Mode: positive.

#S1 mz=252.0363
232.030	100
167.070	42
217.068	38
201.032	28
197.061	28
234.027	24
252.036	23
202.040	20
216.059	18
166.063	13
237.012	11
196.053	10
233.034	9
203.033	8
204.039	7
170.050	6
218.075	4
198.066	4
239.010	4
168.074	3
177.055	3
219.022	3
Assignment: Ion formula C13H9ClF2N+; adduct and structure open. Likely class: Indoles and derivatives. RT = 358 s.
Assigned peaks: 252.036 = C13H9ClF2N+ precursor | 232.030 = C13H8ClFN+ loss of HF | 216.059 = C13H8F2N+ loss of HCl | 202.040 = C12H9ClN+ loss of CF2 | 166.063 = C12H8N+ loss of CHClF2

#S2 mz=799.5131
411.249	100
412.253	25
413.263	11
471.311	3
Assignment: Ion formula C48H72NaO8+; adduct and structure open. Likely class: Steroids and steroid derivatives. RT = 340 s

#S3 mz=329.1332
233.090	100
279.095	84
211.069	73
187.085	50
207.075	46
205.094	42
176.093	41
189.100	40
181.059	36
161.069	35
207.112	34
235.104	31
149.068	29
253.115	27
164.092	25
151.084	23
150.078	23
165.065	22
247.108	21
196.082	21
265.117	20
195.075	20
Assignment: Likely formula C14H20N2O7 ([M+H]+, ion C14H21N2O7+). RT = 133 s.
Structure candidates for C14H20N2O7 [M+H]+, most likely first: CC=C(NC1=C(OC)C(=NCC(=O)O)CC(O)(CO)C1)C(=O)O 0.21 | COC1=C(NC(C(=O)O)C(C)O)C=C(CO)CC1=NCC(=O)O (in silico) 0.07 | none of these 0.72
Assigned peaks: 279.095 = C13H15N2O5+ loss of CH6O2 | 265.117 = C13H17N2O4+ loss of CH2O2 + H2O | 253.115 = C12H17N2O4+ loss of C2H4O3 | 235.104 = C12H15N2O3+ loss of C2H6O4 | 233.090 = C12H13N2O3+ loss of C2H8O4 | 211.069 = C9H11N2O4+ loss of C5H10O3 | 207.112 = C11H15N2O2+ loss of C3H6O5 | 207.075 = C10H11N2O3+ loss of C4H10O4 | 205.094 = C11H13N2O2+ loss of C3H8O5 | 195.075 = C9H11N2O3+ loss of C5H10O4 | 189.100 = C11H13N2O+ loss of C3H8O6 | 187.085 = C11H11N2O+ loss of C3H10O6 | 181.059 = C8H9N2O3+ loss of C6H12O4 | 165.065 = C8H9N2O2+ loss of C6H12O5 | 161.069 = C9H9N2O+ loss of C5H12O6 | 151.084 = C8H11N2O+ loss of C6H10O6 | 149.068 = C8H9N2O+ loss of C6H12O6

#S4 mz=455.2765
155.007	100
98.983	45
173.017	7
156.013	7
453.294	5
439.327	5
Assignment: Likely formula C21H43O8P ([M+H]+, ion C21H44O8P+). Likely class: Glycerophospholipids. RT = 382 s.
Assigned peaks: 155.007 = C3H8O5P+ | 98.983 = H4O4P+

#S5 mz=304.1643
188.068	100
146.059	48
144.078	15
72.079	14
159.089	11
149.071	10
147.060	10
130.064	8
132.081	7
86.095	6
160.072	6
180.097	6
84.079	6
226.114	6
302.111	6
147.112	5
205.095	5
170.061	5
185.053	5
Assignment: Likely formula C16H21N3O3 ([M+H]+, ion C16H22N3O3+). Likely class: Carboxylic acids and derivatives. RT = 184 s.
Structure candidates for C16H21N3O3 [M+H]+, most likely first: Val-trp, CC(C)C(N)C(=O)NC(Cc1c[nH]c2ccccc12)C(=O)O 0.30 | 2-(2-aminopentanoylamino)-3-(1H-indol-3-yl)propanoic acid, CCCC(N)C(=O)NC(Cc1c[nH]c2ccccc12)C(=O)O 0.07 | tryptophylvaline, CC(C)C(NC(=O)C(N)Cc1c[nH]c2ccccc12)C(=O)O 0.04 | none of these 0.59
Assigned peaks: 205.095 = C11H13N2O2+ loss of C5H9NO | 188.068 = C11H10NO2+ loss of C5H12N2O | 159.089 = C10H11N2+ loss of C6H11NO3 | 147.112 = C6H15N2O2+ loss of C10H7NO | 146.059 = C9H8NO+ loss of C7H14N2O2 | 144.078 = C10H10N+ loss of C6H12N2O3 | 132.081 = C9H10N+ loss of C7H12N2O3 | 130.064 = C9H8N+ loss of C7H14N2O3 | 86.095 = C5H12N+ | 84.079 = C5H10N+ | 72.079 = C4H10N+

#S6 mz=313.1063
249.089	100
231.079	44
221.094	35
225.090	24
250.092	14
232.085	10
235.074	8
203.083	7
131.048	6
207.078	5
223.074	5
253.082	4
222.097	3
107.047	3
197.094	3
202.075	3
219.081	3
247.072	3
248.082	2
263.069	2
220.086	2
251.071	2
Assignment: Likely formula C18H16O5 ([M+H]+, ion C18H17O5+). RT = 212 s.
Assigned peaks: 253.082 = C16H13O3+ loss of C2H4O2 | 249.089 = C17H13O2+ loss of CH2O2 + H2O | 235.074 = C16H11O2+ loss of C2H6O3 | 231.079 = C17H11O+ loss of CH6O4 | 225.090 = C15H13O2+ loss of C3H4O3 | 223.074 = C15H11O2+ loss of C3H6O3 | 221.094 = C16H13O+ loss of C2H4O4 | 207.078 = C15H11O+ loss of C3H6O4 | 203.083 = C16H11+ loss of C2H6O5 | 131.048 = C9H7O+ loss of C9H10O4

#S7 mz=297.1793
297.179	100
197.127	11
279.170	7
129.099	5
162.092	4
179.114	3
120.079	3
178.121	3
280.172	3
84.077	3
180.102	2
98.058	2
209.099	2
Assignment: Best ion formula, uncertain: C15H25N2O4+. RT = 161 s.
Assigned peaks: 297.179 = C15H25N2O4+ precursor | 279.170 = C15H23N2O3+ loss of H2O | 197.127 = C10H17N2O2+ loss of C5H8O2 | 179.114 = C10H15N2O+ loss of C5H10O3 | 178.121 = C11H16NO+ loss of C4H9NO3 | 129.099 = C6H13N2O+ loss of C9H12O3 | 120.079 = C8H10N+ loss of C7H15NO4 | 98.058 = C5H8NO+ loss of C10H17NO3

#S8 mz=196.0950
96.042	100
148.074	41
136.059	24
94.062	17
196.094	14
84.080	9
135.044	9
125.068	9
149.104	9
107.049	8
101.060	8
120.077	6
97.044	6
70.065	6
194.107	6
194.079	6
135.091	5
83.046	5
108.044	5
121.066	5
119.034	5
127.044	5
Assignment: Ion formula C10H14NO3+; adduct and structure open. RT = 22 s.
Assigned peaks: 196.094 = C10H14NO3+ precursor | 148.074 = C9H10NO+ loss of CH4O2 | 135.044 = C8H7O2+ loss of C2H7NO | 108.044 = C6H6NO+ loss of C4H8O2 | 107.049 = C7H7O+ loss of C3H7NO2 | 101.060 = C5H9O2+ loss of C5H5NO | 96.042 = C5H6NO+ loss of C5H8O2 | 84.080 = C5H10N+ loss of C5H4O3 | 70.065 = C4H8N+ loss of C6H6O3

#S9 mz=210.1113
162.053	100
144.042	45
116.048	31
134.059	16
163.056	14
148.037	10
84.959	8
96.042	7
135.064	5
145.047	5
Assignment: Ion formula C11H16NO3+; adduct and structure open. RT = 82 s.
Assigned peaks: 162.053 = C9H8NO2+ loss of C2H8O | 148.037 = C8H6NO2+ loss of C3H10O | 144.042 = C9H6NO+ loss of C2H10O2 | 134.059 = C8H8NO+ loss of C3H8O2 | 116.048 = C8H6N+ loss of C3H10O3 | 96.042 = C5H6NO+ loss of C6H10O2

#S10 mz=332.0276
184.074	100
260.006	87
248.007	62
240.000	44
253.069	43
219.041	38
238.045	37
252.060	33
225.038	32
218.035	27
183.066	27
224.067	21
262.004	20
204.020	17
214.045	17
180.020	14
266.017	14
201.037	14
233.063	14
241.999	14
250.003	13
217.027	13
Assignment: Formula only (level 4): C14H9ClF3NO3, [M+H]+. RT = 325 s.
Assigned peaks: 252.060 = C13H9F3NO+ loss of CHClO2 | 241.999 = C10H6ClFNO3+ loss of C4H4F2 | 238.045 = C12H7F3NO+ loss of C2H3ClO2 | 217.027 = C12H6FO3+ loss of C2H4ClF2N | 184.074 = C12H10NO+ loss of C2ClF3O2

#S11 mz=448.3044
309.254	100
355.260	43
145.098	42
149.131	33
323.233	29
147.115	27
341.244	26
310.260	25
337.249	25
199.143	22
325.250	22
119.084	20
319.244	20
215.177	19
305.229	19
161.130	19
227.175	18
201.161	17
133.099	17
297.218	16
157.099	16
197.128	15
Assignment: Ion formula C26H42NO5+; adduct and structure open. Likely class: Steroids and steroid derivatives. RT = 302 s.
Assigned peaks: 355.260 = C24H35O2+ loss of C2H7NO3 | 341.244 = C23H33O2+ loss of C3H9NO3 | 337.249 = C24H33O+ loss of C2H9NO4 | 325.250 = C23H33O+ loss of C3H9NO4 | 323.233 = C23H31O+ loss of C3H11NO4 | 319.244 = C17H35O5+ loss of C9H7N | 309.254 = C23H33+ loss of C3H9NO5 | 305.229 = C16H33O5+ loss of C10H9N | 297.218 = C21H29O+ loss of C5H13NO4 | 227.175 = C17H23+ | 215.177 = C16H23+ | 201.161 = C15H21+ | 161.130 = C12H17+ | 157.099 = C12H13+ | 149.131 = C11H17+ | 147.115 = C11H15+ | 145.098 = C11H13+ | 133.099 = C10H13+ | 119.084 = C9H11+

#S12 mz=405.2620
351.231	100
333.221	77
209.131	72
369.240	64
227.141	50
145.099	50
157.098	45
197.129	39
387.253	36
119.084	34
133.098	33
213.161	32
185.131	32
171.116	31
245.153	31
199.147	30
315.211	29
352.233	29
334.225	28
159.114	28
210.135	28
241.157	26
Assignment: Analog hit: 2b-Hydroxycholate | CC(CCC(=O)O)C1CCC2C3C(O)CC4CC(O)C(O)CC4(C)C3CC(O)C12C | [M+H-H2O]+ | delta -2.0157 | -H2. That gives C24H37O5+. Treat the relationship as a lead only. RT = 257 s.
Assigned peaks: 369.240 = C24H33O3+ loss of 2 H2O | 351.231 = C24H31O2+ loss of 3 H2O | 333.221 = C24H29O+ loss of H8O4 | 315.211 = C17H31O5+ loss of C7H6 | 245.153 = C16H21O2+ loss of C8H16O3 | 241.157 = C17H21O+ loss of C7H16O4 | 227.141 = C16H19O+ loss of C8H18O4 | 213.161 = C16H21+ loss of C8H16O5 | 209.131 = C16H17+ loss of C8H20O5 | 199.147 = C15H19+ | 197.129 = C15H17+ | 185.131 = C14H17+ | 171.116 = C13H15+ | 159.114 = C12H15+ | 157.098 = C12H13+ | 145.099 = C11H13+ | 133.098 = C10H13+ | 119.084 = C9H11+

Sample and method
Organism: Homo sapiens
Mass spectrometer: maXis
Preparation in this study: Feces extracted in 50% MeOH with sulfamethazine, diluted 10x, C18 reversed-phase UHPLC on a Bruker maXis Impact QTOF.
Material: feces
Method: C18 RP-UHPLC, Bruker maXis Impact
Treatment: no buffer
Extract: 50% methanol
Clinical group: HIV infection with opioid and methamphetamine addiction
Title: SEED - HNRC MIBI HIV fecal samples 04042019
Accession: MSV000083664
